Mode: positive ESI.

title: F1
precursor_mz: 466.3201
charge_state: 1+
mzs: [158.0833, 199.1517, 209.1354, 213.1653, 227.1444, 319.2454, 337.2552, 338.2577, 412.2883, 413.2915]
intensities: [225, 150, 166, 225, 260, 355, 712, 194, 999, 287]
label: ["C7H12NO3+", null, "C16H17+", "C16H21+", "C16H19O+", "C24H31+", "C24H33O+", null, "C26H38NO3+ loss of 3 H2O", null]
Assignment: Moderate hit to glycocholic acid, C12(C)C(O)CC3C(C(O)CC4CC(O)CCC43C)C1CCC2C(C)CCC(=O)NCC(=O)O; C26H43NO6 as [M+H]+. The formula is firmer than the structure. The spectrum does not separate it from glycohyocholic acid (CC(CCC(=O)NCC(=O)O)C1CCC2C3C(O)C(O)C4CC(O)CCC4(C)C3CCC12C). tR 286 s.

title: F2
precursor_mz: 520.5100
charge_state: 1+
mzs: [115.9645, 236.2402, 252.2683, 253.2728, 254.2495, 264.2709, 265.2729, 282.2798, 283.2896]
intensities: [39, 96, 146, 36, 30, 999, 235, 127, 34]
label: [null, "C16H30N+", "C17H34N+", null, null, "C18H34N+", null, "C18H36NO+", null]
Assignment: ceramide; Cer 18:1;O2/16:0; C34H67NO3; [M+H-H2O]+. tR 651 s.

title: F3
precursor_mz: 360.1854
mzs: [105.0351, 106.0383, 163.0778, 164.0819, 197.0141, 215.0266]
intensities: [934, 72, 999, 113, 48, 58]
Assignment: No annotation. tR 409 s.

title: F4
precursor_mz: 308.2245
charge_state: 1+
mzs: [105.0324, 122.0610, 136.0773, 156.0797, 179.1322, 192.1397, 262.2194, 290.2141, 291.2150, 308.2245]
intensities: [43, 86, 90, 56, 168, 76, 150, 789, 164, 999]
label: [null, "C7H8NO+", "C8H10NO+", null, null, "C12H18NO+", "C17H28NO+ loss of CH2O2", "C18H28NO2+ loss of H2O", null, "precursor"]
Assignment: Ion C18H30NO3+, likely [M+H]+ of C18H29NO3; structure open. Likely class: Pyridines and derivatives. tR 255 s.

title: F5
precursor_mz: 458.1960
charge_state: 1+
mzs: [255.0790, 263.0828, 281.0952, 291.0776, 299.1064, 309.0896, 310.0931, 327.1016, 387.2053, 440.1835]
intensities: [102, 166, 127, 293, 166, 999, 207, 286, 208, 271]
label: ["C14H11N2O3+", "C16H11N2O2+", null, null, null, "C17H13N2O4+", null, null, null, "C23H26N3O6+ loss of H2O"]
Assignment: Ion C23H28N3O7+, likely [M+H]+ of C23H27N3O7; structure open. tR 280 s.

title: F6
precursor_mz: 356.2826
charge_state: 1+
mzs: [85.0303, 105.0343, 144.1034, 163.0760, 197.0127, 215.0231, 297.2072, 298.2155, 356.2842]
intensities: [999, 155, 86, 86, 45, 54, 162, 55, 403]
label: [null, "C7H5O+", "C7H14NO2+", "C10H11O2+", null, null, "C17H29O4+ loss of C3H9N", null, "precursor"]
Assignment: Level 3: CAR 13:1 | C20H37NO4 | [M+H]+. tR 338 s.

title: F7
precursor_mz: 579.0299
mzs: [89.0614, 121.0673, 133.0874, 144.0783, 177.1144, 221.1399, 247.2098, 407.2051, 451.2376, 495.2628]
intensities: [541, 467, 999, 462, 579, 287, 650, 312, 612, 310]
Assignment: No confident match or formula. tR 414 s.

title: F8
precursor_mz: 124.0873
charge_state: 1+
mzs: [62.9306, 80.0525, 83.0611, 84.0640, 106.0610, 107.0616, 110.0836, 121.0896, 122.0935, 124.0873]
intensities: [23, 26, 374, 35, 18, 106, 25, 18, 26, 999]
label: [null, null, "C4H7N2+ loss of C2H3N", null, null, "C6H7N2+ loss of NH3", null, null, null, "precursor"]
Assignment: Composition C6H10N3+; not identified further. Likely class: Diazines. tR 732 s.

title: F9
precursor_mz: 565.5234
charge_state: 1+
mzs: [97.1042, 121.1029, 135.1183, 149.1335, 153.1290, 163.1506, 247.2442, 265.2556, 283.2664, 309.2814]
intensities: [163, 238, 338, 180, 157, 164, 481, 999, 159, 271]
label: [null, "C9H13+", "C10H15+", "C11H17+", "C10H17O+", null, "C18H31+", "C18H33O+", "C18H35O2+", "C20H37O2+"]
Assignment: Composition C36H69O4+; not identified further. Likely class: Fatty Acyls. tR 513 s.

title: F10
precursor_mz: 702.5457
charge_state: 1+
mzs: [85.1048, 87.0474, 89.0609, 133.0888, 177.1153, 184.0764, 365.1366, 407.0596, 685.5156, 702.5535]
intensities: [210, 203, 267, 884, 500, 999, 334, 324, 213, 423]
label: [null, null, null, null, null, "C12H10NO+", null, null, "C39H74O7P+ loss of NH3", "precursor"]
Assignment: Formula only (level 4): ion C39H77NO7P+; adduct uncertain. tR 438 s.

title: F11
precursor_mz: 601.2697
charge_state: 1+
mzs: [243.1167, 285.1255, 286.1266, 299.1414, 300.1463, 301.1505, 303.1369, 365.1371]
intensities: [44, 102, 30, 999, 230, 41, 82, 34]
label: ["C19H15+", "C16H17N2O3+", null, "C17H19N2O3+", null, null, null, null]
Assignment: Ion C33H37N4O7+, likely [M+H]+ of C33H36N4O7; structure open. Likely class: Tetrapyrroles and derivatives. tR 306 s.

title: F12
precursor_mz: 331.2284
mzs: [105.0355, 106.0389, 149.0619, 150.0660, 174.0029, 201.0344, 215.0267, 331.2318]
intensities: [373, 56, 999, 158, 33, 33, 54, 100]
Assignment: Not annotated. tR 462 s.

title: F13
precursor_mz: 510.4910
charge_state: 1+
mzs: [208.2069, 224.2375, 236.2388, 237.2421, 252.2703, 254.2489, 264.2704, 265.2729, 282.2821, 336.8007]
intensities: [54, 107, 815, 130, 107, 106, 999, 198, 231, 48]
label: ["C14H26N+", "C15H30N+", "C16H30N+", null, "C17H34N+", "C16H32NO+", "C18H34N+", null, "C18H36NO+", null]
Assignment: Fragments are those of a ceramide. Mass fits Cer 32:1;O2, C32H63NO3, as [M+H]+. tR 618 s.

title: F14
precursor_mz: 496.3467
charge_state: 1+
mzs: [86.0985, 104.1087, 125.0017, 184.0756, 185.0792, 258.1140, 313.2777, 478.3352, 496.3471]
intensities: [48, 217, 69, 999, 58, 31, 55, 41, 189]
label: [null, "C5H14NO+", "C2H6O4P+", null, null, null, null, "C24H49NO6P+ loss of H2O", "precursor"]
Assignment: Composition C24H51NO7P+; not identified further. Likely class: Glycerophospholipids. tR 390 s.

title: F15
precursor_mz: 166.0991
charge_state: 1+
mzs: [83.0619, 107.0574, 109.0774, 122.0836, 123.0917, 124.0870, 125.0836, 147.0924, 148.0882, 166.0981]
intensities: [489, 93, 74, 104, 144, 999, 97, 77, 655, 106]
label: ["C4H7N2+ loss of C4H5NO", null, "C6H9N2+ loss of C2H3NO", null, "C7H11N2+ loss of HNCO", "C6H10N3+ loss of C2H2O", null, null, "C8H10N3+ loss of H2O", "precursor"]
Assignment: Ion C8H12N3O+, likely [M+H]+ of C8H11N3O; structure open. tR 730 s.
Chance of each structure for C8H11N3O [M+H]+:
N-(2,5-dimethylpyrimidin-4-yl)acetamide, CC(=O)Nc1nc(C)ncc1C (in silico), p=5%
N-(4,6-dimethylpyrimidin-2-yl)acetamide, CC(=O)Nc1nc(C)cc(C)n1, p=4%
CC(=O)Nc1cnc(C)nc1C (in silico), p=3%
other, p=88%

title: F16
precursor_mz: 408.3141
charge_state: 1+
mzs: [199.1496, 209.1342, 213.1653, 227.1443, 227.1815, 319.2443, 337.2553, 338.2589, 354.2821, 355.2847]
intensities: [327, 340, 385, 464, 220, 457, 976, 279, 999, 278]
label: ["C15H19+", "C16H17+", "C16H21+", null, null, "C24H31+ loss of H11NO4", "C24H33O+ loss of H9NO3", null, "C24H36NO+ loss of 3 H2O", null]
Assignment: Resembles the [M+H]+ spectrum of glycocholic acid (CC(CCC(=O)NCC(=O)O)C1CCC2C3C(O)CC4CC(O)CCC4(C)C3CC(O)C12C, m/z 466.3163); the precursor differs by -C2H2O2. So [M+H]+ of C24H41NO4. The scaffold is a hypothesis. tR 287 s.

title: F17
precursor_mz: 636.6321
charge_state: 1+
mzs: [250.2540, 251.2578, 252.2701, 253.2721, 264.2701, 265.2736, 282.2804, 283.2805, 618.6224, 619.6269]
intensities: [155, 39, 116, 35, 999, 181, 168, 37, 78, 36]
label: ["C17H32N+", null, "C17H34N+", null, "C18H34N+", null, "C18H36NO+", null, "C41H80NO2+ loss of H2O", null]
Assignment: Level 3: Cer 18:1;O2/23:0 | C41H81NO3 | [M+H]+. tR 623 s.

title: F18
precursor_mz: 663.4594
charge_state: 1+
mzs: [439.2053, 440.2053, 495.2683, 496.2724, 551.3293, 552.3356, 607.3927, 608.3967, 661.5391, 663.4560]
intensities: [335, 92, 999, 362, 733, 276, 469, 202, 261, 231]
label: ["C26H32O4P+", null, "C30H40O4P+", null, "C34H48O4P+", null, "C38H56O4P+ loss of C4H8", null, null, "precursor"]
Assignment: Neutral formula C42H63O4P ([M+H]+); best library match Tris(2,4-di-tert-butylphenyl)phosphate, SMILES CC(C)(C)c1ccc(OP(=O)(Oc2ccc(C(C)(C)C)cc2C(C)(C)C)Oc2ccc(C(C)(C)C)cc2C(C)(C)C)c(C(C)(C)C)c1. tR 682 s.

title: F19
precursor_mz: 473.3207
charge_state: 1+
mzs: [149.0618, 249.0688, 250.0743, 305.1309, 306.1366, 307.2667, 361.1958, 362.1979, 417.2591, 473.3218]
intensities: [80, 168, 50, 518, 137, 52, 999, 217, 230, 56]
label: [null, "C13H14O3P+", null, "C17H22O3P+", null, null, "C21H30O3P+", null, "C25H38O3P+ loss of C4H8", "precursor"]
Assignment: Ion C29H46O3P+, likely [M+H]+ of C29H45O3P; structure open. Likely class: Benzene and substituted derivatives. tR 558 s.
Chance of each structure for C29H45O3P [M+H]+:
CC(C)(C)c1ccc(OP(C)(=O)Oc2ccc(C(C)(C)C)cc2C(C)(C)C)c(C(C)(C)C)c1, p=25%
bis(2,4-ditert-butylphenyl) methyl phosphite, COP(Oc1ccc(C(C)(C)C)cc1C(C)(C)C)Oc1ccc(C(C)(C)C)cc1C(C)(C)C, p=14%
Cc1cc(C(C)(C)C)c(OP(O)Oc2ccc(C(C)(C)C)cc2C(C)(C)C)c(C(C)(C)C)c1, p=11%
other, p=50%

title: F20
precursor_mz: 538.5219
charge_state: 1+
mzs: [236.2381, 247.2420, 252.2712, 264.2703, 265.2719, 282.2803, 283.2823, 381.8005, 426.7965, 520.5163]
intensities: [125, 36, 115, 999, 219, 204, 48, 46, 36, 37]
label: ["C16H30N+", null, "C17H34N+", "C18H34N+", null, "C18H36NO+", null, null, null, null]
Assignment: [M+H]+ of Cer 18:1;O2/16:0, C34H67NO3 (rule-based lipid annotation). tR 652 s.

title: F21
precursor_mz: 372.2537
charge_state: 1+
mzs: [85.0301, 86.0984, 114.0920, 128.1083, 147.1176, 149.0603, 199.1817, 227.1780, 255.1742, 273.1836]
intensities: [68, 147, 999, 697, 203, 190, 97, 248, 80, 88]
label: ["C4H5O2+", null, "C6H12NO+", "C7H14NO+", "C11H15+", "C9H9O2+", "C11H23N2O+", "C12H23N2O2+", null, "C13H25N2O4+ loss of C5H9NO"]
Assignment: Ion C18H34N3O5+, likely [M+H]+ of C18H33N3O5; structure open. tR 234 s.

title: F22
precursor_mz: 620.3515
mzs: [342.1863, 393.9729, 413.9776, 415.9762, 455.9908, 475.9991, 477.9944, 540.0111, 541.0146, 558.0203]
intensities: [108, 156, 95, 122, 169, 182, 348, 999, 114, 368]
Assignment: Unassigned. tR 301 s.

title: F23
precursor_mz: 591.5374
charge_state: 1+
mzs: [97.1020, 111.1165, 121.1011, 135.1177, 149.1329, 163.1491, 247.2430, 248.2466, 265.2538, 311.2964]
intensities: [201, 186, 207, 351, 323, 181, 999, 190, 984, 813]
label: ["C7H13+", "C8H15+", "C9H13+", "C10H15+", "C11H17+", "C12H19+", "C18H31+", null, "C18H33O+", "C20H39O2+"]
Assignment: Composition C38H71O4+; not identified further. Likely class: Fatty Acyls. tR 660 s.

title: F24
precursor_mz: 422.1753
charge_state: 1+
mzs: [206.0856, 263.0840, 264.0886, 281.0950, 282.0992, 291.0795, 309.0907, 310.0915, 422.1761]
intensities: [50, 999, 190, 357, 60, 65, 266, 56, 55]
label: [null, "C16H11N2O2+", null, null, null, null, null, null, "precursor"]
Assignment: Ion C23H24N3O5+, likely [M+H]+ of C23H23N3O5; structure open. Likely class: Harmala alkaloids. tR 325 s.
Chance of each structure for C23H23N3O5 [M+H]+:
CC(C)CC(NC(=O)c1cc2c([nH]c3ccccc32)c(-c2ccc(CO)o2)n1)C(=O)O (in silico), p=11%
CCC(C)C(NC(=O)c1cc2c([nH]c3ccccc32)c(-c2ccc(CO)o2)n1)C(=O)O (in silico), p=8%
other, p=81%

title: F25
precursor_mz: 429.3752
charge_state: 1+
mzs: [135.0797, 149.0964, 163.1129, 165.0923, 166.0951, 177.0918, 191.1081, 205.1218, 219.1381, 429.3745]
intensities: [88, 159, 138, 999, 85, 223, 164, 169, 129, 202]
label: [null, "C10H13O+", "C11H15O+", "C10H13O2+", null, "C11H13O2+", "C12H15O2+", "C13H17O2+", "C14H19O2+", "precursor"]
Assignment: Composition C29H49O2+; not identified further. Likely class: Prenol lipids. tR 605 s.
Chance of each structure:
Cc1c(C)c2c(c(C)c1O)C=CC(C)(CCCC(C)CCCC(C)CCCC(C)C)O2 as [M+H]+, p=12%
Tocopherylquinone, CC1=C(C)C(=O)C(CCC(C)(O)CCCC(C)CCCC(C)CCCC(C)C)=C(C)C1=O as [M+H-H2O]+, p=9%
Cc1c(C)c2c(c(C)c1O)CCC(C)(CCCC(C)CCCC(C)CCCC(C)(C)O)O2 as [M+H-H2O]+, p=4%
13-hydroxy-alpha-tocopherol, Cc1c(C)c2c(c(C)c1O)CCC(C)(CCCC(C)CCCC(C)CCCC(C)CO)O2 as [M+H-H2O]+, p=3%
other, p=72%

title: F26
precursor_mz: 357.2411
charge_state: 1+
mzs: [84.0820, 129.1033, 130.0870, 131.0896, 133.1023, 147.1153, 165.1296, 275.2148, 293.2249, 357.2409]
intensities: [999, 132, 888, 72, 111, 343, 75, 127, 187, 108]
label: ["C5H10N+", "C6H13N2O+", "C6H12NO2+", null, "C10H13+", null, "C11H17O+", "C17H27N2O+ loss of CH6O4", "C17H29N2O2+ loss of CH2O2 + H2O", "precursor"]
Assignment: Ion C18H33N2O5+, likely [M+H]+ of C18H32N2O5; structure open. Likely class: Carboxylic acids and derivatives. tR 251 s.

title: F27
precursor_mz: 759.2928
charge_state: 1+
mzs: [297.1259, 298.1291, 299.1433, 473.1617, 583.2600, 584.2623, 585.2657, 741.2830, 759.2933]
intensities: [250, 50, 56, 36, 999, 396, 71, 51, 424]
label: ["C17H17N2O3+", null, null, null, "C33H35N4O6+", null, null, "C39H41N4O11+ loss of H2O", "precursor"]
Assignment: Ion C39H43N4O12+, likely [M+H]+ of C39H42N4O12; structure open. Likely class: Tetrapyrroles and derivatives. tR 290 s.

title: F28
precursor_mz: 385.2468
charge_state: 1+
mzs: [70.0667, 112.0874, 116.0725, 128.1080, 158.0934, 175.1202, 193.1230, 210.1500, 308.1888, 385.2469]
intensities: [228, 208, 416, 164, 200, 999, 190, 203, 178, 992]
label: ["C4H8N+", "C5H10N3+", "C5H10NO2+", "C7H14NO+", "C6H12N3O2+", "C6H15N4O2+", "C12H17O2+", "C12H20NO2+", "C17H26NO4+ loss of CH7N3O", "precursor"]
Assignment: Ion C18H33N4O5+, likely [M+H]+ of C18H32N4O5; structure open. Likely class: Carboxylic acids and derivatives. tR 250 s.

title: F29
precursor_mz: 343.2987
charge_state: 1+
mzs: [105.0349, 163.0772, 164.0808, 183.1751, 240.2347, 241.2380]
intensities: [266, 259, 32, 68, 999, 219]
label: ["C7H5O+", "C10H11O2+", null, "C12H23O+", "C15H30NO+", null]
Assignment: Composition C19H39N2O3+; not identified further. Likely class: Carboxylic acids and derivatives. tR 313 s.

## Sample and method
Sample origin: Homo sapiens
Instrument: maXis
Study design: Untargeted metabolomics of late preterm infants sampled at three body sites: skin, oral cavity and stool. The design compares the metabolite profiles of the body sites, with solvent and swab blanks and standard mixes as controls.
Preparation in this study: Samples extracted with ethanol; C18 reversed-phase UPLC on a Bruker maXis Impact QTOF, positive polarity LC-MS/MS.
Material: feces
Method: C18 RP-UPLC maXis Impact positive mode
Clinical group: healthy late preterm infant
Tags: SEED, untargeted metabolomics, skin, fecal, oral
